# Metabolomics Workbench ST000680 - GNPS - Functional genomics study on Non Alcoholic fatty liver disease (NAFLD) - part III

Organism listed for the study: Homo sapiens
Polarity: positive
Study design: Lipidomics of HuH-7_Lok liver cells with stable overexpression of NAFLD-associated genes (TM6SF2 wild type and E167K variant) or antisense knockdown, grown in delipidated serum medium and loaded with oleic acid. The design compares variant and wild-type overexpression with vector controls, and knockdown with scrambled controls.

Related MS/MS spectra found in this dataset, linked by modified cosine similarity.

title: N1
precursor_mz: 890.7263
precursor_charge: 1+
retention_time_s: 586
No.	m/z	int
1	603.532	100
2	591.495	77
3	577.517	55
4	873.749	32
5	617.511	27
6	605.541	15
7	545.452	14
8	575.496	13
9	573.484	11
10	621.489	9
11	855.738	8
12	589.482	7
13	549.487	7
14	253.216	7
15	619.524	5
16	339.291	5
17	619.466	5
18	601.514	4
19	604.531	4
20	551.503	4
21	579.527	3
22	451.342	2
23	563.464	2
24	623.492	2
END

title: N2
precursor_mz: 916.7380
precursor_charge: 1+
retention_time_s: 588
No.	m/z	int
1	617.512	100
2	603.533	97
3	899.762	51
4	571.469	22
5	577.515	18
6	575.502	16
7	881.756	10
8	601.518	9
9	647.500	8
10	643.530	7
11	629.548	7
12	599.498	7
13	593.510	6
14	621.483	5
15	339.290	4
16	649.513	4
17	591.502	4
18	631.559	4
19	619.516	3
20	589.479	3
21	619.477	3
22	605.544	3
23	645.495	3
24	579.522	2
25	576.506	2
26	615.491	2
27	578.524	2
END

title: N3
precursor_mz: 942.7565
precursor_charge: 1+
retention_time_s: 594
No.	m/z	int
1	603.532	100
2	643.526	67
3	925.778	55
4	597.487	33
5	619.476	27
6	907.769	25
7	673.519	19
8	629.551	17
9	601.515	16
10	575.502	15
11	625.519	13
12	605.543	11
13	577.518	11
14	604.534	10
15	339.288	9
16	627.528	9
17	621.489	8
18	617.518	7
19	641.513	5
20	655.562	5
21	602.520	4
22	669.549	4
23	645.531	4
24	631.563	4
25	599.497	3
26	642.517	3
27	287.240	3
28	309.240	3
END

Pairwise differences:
N3 vs N2: delta m/z 26.018, +C2H2
N2 vs N1: delta m/z 26.012, +C2H2

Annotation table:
N2: Lipid: TG 56:10 (C59H94O6, [M+NH4]+).
N3: Peaks explained: 673.519 C45H69O4+, 643.526 C41H71O5+, 629.551 C41H73O4+, 603.532 C39H71O4+, 601.515 C39H69O4+, 597.487 C39H65O4+. triacylglycerol; TG 58:11; C61H96O6; [M+NH4]+.
N1: Peaks explained: 603.532 C39H71O4+, 591.495 C37H67O5+, 577.517 C37H69O4+. Ion C57H96NO6+, likely [M+NH4]+ of C57H92O6; structure open. (p = 0.92)
